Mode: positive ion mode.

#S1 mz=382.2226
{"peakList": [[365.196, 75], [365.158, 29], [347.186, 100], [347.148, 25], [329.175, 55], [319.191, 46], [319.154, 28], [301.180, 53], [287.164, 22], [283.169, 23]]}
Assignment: Ion C20H32NO6+, likely [M+NH4]+ of C20H28O6; structure open. (p = 0.99). It comes off at 468 s.
Peak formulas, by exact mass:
365.196 C20H29O6+ (NH3 lost)
347.186 C20H27O5+ (H2O + NH3 lost)
329.175 C20H25O4+ (2 H2O + NH3 lost)
319.191 C19H27O4+ (CH5NO2 lost)
319.154 C18H23O5+ (C2H9NO lost)
301.180 C19H25O3+ (CH7NO3 lost)
287.164 C18H23O3+ (C2H9NO3 lost)
283.169 C19H23O2+ (CH9NO4 lost)

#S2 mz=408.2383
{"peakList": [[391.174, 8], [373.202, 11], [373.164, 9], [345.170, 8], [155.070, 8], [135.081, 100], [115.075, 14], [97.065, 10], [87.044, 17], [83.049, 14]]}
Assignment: Ion C22H34NO6+, likely [M+NH4]+ of C22H30O6; structure open. (p = 0.96). It comes off at 467 s.
Peak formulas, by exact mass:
373.202 C22H29O5+ (H2O + NH3 lost)
345.170 C20H25O5+ (C2H9NO lost)
155.070 C8H11O3+
135.081 C9H11O+
115.075 C6H11O2+
97.065 C6H9O+
87.044 C4H7O2+
83.049 C5H7O+

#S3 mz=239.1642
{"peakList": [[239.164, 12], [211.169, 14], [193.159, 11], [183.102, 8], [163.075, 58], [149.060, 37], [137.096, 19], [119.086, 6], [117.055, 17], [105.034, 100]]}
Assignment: The ion is C14H23O3+. (p = 0.97). It comes off at 463 s.
Peak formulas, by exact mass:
239.164 precursor
211.169 C13H23O2+ (CO lost)
193.159 C13H21O+ (CH2O2 lost)
183.102 C10H15O3+ (C4H8 lost)
137.096 C9H13O+
119.086 C9H11+
117.055 C5H9O3+
105.034 C7H5O+

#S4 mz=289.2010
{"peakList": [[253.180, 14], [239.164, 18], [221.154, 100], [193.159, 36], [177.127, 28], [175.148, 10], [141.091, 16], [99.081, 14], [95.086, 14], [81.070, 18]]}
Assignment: Ion C15H29O5+, likely [M+H]+ of C15H28O5; structure open. (p = 0.99). It comes off at 466 s.
Peak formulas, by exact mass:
253.180 C15H25O3+ (2 H2O lost)
239.164 C14H23O3+ (CH6O2 lost)
221.154 C14H21O2+ (CH8O3 lost)
193.159 C13H21O+ (C2H8O4 lost)
177.127 C12H17O+
175.148 C13H19+
141.091 C8H13O2+
99.081 C6H11O+
95.086 C7H11+
81.070 C6H9+

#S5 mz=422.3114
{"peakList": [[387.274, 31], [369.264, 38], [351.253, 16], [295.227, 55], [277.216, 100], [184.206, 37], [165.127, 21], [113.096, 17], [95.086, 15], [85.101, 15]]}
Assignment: The ion is C21H44NO7+. Class: Fatty Acyls. (p = 0.99). It comes off at 465 s.
Peak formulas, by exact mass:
387.274 C21H39O6+ (H2O + NH3 lost)
369.264 C21H37O5+ (2 H2O + NH3 lost)
351.253 C21H35O4+ (H9NO3 lost)
295.227 C18H31O3+
277.216 C18H29O2+
184.206 C12H26N+
165.127 C11H17O+
113.096 C7H13O+
95.086 C7H11+
85.101 C6H13+

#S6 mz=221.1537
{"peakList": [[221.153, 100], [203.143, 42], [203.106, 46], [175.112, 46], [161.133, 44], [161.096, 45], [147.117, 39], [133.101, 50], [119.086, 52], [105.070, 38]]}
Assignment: The ion is C14H21O2+. (p = 1.00). It comes off at 468 s.
Peak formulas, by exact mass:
221.153 precursor
203.143 C14H19O+ (H2O lost)
175.112 C12H15O+ (C2H6O lost)
161.133 C12H17+ (C2H4O2 lost)
161.096 C11H13O+ (C3H8O lost)
147.117 C11H15+ (C3H6O2 lost)
133.101 C10H13+ (C4H8O2 lost)
119.086 C9H11+
105.070 C8H9+

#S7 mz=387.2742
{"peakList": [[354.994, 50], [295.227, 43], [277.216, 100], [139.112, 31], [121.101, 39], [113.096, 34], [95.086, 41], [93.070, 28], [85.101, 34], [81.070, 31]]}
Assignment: The ion is C21H39O6+. (p = 0.97). It comes off at 464 s.
Peak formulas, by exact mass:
295.227 C18H31O3+ (C3H8O3 lost)
277.216 C18H29O2+
139.112 C9H15O+
121.101 C9H13+
113.096 C7H13O+
95.086 C7H11+
93.070 C7H9+
85.101 C6H13+
81.070 C6H9+

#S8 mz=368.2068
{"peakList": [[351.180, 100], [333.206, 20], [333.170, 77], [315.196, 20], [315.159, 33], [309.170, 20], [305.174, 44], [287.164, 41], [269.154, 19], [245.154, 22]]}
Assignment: Ion C19H30NO6+, likely [M+NH4]+ of C19H26O6; structure open. (p = 0.99). It comes off at 463 s.
Peak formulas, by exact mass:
351.180 C19H27O6+ (NH3 lost)
333.170 C19H25O5+ (H2O + NH3 lost)
315.159 C19H23O4+ (2 H2O + NH3 lost)
309.170 C17H25O5+ (C2H5NO lost)
305.174 C18H25O4+ (CH5NO2 lost)
287.164 C18H23O3+ (CH7NO3 lost)
269.154 C18H21O2+ (CH9NO4 lost)
245.154 C16H21O2+

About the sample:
Source given for the study: environmental samples
Acquired on: Q Exactive
Study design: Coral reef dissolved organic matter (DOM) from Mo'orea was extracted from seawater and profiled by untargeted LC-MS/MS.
Method: Q Exactive LC-MS/MS, PPL extract
Material: seawater DOM (PPL extract)
Setting: coral reef, Mo'orea
Title: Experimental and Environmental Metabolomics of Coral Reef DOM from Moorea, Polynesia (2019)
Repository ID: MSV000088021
